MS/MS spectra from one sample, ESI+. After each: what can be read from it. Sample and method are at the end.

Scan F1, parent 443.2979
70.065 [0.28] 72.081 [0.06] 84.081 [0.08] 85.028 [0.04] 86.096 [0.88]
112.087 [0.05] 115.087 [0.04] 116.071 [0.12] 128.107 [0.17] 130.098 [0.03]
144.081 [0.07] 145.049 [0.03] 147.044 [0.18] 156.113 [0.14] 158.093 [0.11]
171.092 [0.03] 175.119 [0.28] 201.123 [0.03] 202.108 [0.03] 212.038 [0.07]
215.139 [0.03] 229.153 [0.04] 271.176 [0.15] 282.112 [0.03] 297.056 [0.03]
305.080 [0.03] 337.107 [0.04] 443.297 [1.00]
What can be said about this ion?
Ion C20H39N6O5+, likely [M+H]+ of C20H38N6O5; structure open. Confidence 0.93. Retention time: 8.1 min.
Peak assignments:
  70.065 C4H8N+
  72.081 C4H10N+
  84.081 C5H10N+
  85.028 C4H5O2+
  86.096 C5H12N+
  112.087 C5H10N3+
  115.087 C5H11N2O+
  116.071 C5H10NO2+
  128.107 C7H14NO+
  144.081 C10H10N+
  147.044 C9H7O2+
  156.113 C7H14N3O+
  158.093 C6H12N3O2+
  175.119 C6H15N4O2+
  271.176 C12H23N4O3+
  443.297 C20H39N6O5+ (precursor)

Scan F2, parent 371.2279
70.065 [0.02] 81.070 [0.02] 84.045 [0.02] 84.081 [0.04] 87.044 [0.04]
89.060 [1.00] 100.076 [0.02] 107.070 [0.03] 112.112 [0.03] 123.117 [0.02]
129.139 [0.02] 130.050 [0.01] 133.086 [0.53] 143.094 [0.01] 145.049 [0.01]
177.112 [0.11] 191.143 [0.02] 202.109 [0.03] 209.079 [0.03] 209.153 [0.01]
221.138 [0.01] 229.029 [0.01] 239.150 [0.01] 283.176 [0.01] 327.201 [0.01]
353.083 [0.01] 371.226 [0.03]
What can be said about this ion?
C16H34O9, seen as [M+H]+; assigned to Octaethylene glycol, OCCOCCOCCOCCOCCOCCOCCOCCO. Class: Organooxygen compounds. Confidence 0.91. Retention time: 8.1 min.
Peak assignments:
  87.044 C4H7O2+
  89.060 C4H9O2+
  133.086 C6H13O3+
  177.112 C8H17O4+
  371.226 C16H35O9+ (precursor)
Chance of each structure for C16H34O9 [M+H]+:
  0.91 Octaethylene glycol, OCCOCCOCCOCCOCCOCCOCCOCCO
  0.09 something else

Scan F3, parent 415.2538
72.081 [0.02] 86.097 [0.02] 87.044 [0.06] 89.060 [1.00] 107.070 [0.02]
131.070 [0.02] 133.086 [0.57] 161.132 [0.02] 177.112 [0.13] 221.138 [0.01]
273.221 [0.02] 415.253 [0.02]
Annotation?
Level 3: C18H38O10 | [M+H]+ | Nonaethylene glycol or isomer | C(COCCOCCO)OCCOCCOCCOCCOCCOCCO. Retention time: 8.2 min.
Peak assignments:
  87.044 C4H7O2+
  89.060 C4H9O2+
  107.070 C4H11O3+
  131.070 C6H11O3+
  133.086 C6H13O3+
  177.112 C8H17O4+
  221.138 C10H21O5+
  415.253 C18H39O10+ (precursor)

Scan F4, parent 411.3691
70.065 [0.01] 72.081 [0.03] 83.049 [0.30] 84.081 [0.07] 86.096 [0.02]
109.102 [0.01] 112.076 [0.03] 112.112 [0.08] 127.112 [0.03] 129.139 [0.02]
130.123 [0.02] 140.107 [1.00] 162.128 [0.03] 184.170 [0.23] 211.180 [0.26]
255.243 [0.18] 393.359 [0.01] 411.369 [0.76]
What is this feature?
Ion C23H47N4O2+, likely [M+H]+ of C23H46N4O2; structure open. Confidence 0.96. Retention time: 8.3 min.
Peak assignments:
  83.049 C5H7O+
  84.081 C5H10N+
  112.112 C7H14N+
  140.107 C8H14NO+
  184.170 C11H22NO+
  211.180 C12H23N2O+
  255.243 C15H31N2O+
  411.369 C23H47N4O2+ (precursor)

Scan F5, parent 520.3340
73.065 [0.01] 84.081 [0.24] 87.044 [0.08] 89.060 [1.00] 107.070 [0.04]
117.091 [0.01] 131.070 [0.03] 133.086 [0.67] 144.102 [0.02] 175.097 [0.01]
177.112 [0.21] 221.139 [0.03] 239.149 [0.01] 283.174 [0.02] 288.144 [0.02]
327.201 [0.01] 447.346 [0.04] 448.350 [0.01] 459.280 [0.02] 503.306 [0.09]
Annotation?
The ion is C22H50NO12+. Class: Organooxygen compounds. Confidence 0.98. Retention time: 8.4 min.
Peak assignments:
  87.044 C4H7O2+
  89.060 C4H9O2+
  107.070 C4H11O3+
  133.086 C6H13O3+
  177.112 C8H17O4+
  503.306 C22H47O12+

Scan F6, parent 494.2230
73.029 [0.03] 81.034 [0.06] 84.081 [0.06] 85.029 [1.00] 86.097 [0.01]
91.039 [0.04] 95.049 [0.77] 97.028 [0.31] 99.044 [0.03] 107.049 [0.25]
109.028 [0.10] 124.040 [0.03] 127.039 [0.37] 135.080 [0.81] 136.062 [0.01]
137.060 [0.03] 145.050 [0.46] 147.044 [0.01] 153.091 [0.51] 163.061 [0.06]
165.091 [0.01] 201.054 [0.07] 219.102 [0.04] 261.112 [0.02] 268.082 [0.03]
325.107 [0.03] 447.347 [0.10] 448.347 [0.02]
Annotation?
The ion is C21H36NO12+. Confidence 1.00. Retention time: 8.4 min.
Peak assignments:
  81.034 C5H5O+
  85.029 C4H5O2+
  95.049 C6H7O+
  97.028 C5H5O2+
  107.049 C7H7O+
  109.028 C6H5O2+
  127.039 C6H7O3+
  135.080 C9H11O+
  145.050 C6H9O4+
  153.091 C9H13O2+
  163.061 C6H11O5+
  201.054 C12H9O3+
  219.102 C13H15O3+

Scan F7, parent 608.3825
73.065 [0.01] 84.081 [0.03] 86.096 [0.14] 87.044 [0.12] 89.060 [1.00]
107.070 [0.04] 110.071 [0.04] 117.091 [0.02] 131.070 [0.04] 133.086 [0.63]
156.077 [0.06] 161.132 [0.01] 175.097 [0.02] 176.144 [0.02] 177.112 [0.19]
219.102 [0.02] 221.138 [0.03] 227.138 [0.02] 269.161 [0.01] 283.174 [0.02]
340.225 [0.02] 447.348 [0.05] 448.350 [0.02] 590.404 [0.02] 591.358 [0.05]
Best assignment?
The ion is C26H58NO14+. Class: Organooxygen compounds. Confidence 0.99. Retention time: 8.5 min.
Peak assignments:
  87.044 C4H7O2+
  89.060 C4H9O2+
  107.070 C4H11O3+
  131.070 C6H11O3+
  133.086 C6H13O3+
  177.112 C8H17O4+
  591.358 C26H55O14+

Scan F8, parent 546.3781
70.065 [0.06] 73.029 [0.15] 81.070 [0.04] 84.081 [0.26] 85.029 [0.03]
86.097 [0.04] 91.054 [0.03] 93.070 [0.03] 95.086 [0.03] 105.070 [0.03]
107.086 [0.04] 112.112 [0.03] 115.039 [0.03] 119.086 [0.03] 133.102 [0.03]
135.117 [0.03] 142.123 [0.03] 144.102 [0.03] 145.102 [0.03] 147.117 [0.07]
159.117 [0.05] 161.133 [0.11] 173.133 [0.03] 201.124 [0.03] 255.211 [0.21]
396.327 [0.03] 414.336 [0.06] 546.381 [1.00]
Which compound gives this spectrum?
Ion C32H52NO6+, likely [M+H]+ of C32H51NO6; structure open. Class: Steroids and steroid derivatives. Confidence 0.94. Retention time: 8.5 min.
Peak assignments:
  70.065 C4H8N+
  73.029 C3H5O2+
  81.070 C6H9+
  84.081 C5H10N+
  85.029 C4H5O2+
  86.097 C5H12N+
  91.054 C7H7+
  93.070 C7H9+
  95.086 C7H11+
  105.070 C8H9+
  107.086 C8H11+
  112.112 C7H14N+
  115.039 C5H7O3+
  119.086 C9H11+
  133.102 C10H13+
  135.117 C10H15+
  142.123 C8H16NO+
  144.102 C7H14NO2+
  145.102 C11H13+
  147.117 C11H15+
  159.117 C12H15+
  161.133 C12H17+
  173.133 C13H17+
  255.211 C19H27+
  396.327 C27H42NO+
  414.336 C27H44NO2+
  546.381 C32H52NO6+ (precursor)

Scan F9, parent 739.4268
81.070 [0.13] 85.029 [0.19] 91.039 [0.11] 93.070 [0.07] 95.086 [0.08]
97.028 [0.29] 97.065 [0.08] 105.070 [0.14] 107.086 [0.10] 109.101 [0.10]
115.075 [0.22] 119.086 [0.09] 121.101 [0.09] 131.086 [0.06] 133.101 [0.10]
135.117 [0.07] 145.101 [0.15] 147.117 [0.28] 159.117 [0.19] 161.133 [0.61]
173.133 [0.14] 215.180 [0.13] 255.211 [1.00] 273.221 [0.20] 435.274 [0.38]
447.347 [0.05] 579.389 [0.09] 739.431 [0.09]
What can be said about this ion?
The ion is C39H63O13+. Class: Steroids and steroid derivatives. Confidence 0.92. Retention time: 9.0 min.
Peak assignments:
  81.070 C6H9+
  85.029 C4H5O2+
  91.039 C3H7O3+
  93.070 C7H9+
  95.086 C7H11+
  97.028 C5H5O2+
  97.065 C6H9O+
  105.070 C8H9+
  107.086 C8H11+
  109.101 C8H13+
  115.075 C6H11O2+
  119.086 C9H11+
  121.101 C9H13+
  131.086 C10H11+
  133.101 C10H13+
  135.117 C10H15+
  145.101 C11H13+
  147.117 C11H15+
  159.117 C12H15+
  161.133 C12H17+
  173.133 C13H17+
  215.180 C16H23+
  255.211 C19H27+
  273.221 C19H29O+
  435.274 C25H39O6+
  447.347 C28H47O4+
  579.389 C33H55O8+
  739.431 C39H63O13+ (precursor)

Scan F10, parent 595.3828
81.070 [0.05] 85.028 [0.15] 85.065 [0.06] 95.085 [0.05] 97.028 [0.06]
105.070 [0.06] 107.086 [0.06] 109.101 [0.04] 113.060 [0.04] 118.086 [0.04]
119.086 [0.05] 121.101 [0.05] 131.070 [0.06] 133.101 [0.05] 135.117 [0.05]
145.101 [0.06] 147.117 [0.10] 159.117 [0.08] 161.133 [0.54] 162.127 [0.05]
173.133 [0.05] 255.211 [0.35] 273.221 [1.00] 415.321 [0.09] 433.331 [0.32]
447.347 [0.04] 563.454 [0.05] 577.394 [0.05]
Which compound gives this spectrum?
Ion C33H55O9+, likely [M+H]+ of C33H54O9; structure open. Confidence 0.98. Retention time: 9.0 min.
Peak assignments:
  81.070 C6H9+
  85.028 C4H5O2+
  85.065 C5H9O+
  95.085 C7H11+
  97.028 C5H5O2+
  105.070 C8H9+
  107.086 C8H11+
  113.060 C6H9O2+
  119.086 C9H11+
  121.101 C9H13+
  131.070 C6H11O3+
  133.101 C10H13+
  135.117 C10H15+
  145.101 C11H13+
  147.117 C11H15+
  159.117 C12H15+
  161.133 C12H17+
  173.133 C13H17+
  255.211 C19H27+
  273.221 C19H29O+
  415.321 C27H43O3+
  433.331 C27H45O4+
  447.347 C28H47O4+

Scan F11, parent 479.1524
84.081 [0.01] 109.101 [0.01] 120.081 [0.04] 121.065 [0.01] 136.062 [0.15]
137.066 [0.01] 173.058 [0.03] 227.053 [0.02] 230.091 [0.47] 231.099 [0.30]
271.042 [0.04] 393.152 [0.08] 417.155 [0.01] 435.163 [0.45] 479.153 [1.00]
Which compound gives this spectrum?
Ion C21H28NaO11+, likely [M+Na]+ of C21H28O11; structure open. Confidence 0.99. Retention time: 9.1 min.
Peak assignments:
  173.058 C9H10NaO2+
  230.091 C12H15NaO3+•
  231.099 C12H16NaO3+
  271.042 C9H12NaO8+
  393.152 C18H26NaO8+
  435.163 C20H28NaO9+
  479.153 C21H28NaO11+ (precursor)

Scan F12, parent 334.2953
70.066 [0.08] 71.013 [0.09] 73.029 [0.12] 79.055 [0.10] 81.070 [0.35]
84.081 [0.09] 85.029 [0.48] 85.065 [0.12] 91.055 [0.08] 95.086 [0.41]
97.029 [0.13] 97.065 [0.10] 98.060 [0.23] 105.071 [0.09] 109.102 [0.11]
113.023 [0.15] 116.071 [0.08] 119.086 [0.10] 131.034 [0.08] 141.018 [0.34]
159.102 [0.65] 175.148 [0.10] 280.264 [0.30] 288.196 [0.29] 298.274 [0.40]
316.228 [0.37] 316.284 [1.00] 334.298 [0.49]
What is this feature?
Ion C18H40NO4+, likely [M+H]+ of C18H39NO4; structure open. Confidence 0.76. Retention time: 9.3 min.
Peak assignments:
  70.066 C4H8N+
  71.013 C3H3O2+
  73.029 C3H5O2+
  79.055 C6H7+
  81.070 C6H9+
  84.081 C5H10N+
  85.029 C4H5O2+
  85.065 C5H9O+
  91.055 C7H7+
  95.086 C7H11+
  97.029 C5H5O2+
  97.065 C6H9O+
  98.060 C5H8NO+
  105.071 C8H9+
  109.102 C8H13+
  116.071 C5H10NO2+
  119.086 C9H11+
  159.102 C8H15O3+
  175.148 C13H19+
  280.264 C18H34NO+
  298.274 C18H36NO2+
  316.284 C18H38NO3+
  334.298 C18H40NO4+ (precursor)

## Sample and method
Source: Solanum lycopersicum
Acquired on: Q Exactive
This injection: method: Scherzo column, positive ESI, Q Exactive; extract: methanol-water (1:1); material: Seedling; time: 24h
Data set: Tomato Endophyte Positive Mode
Accession: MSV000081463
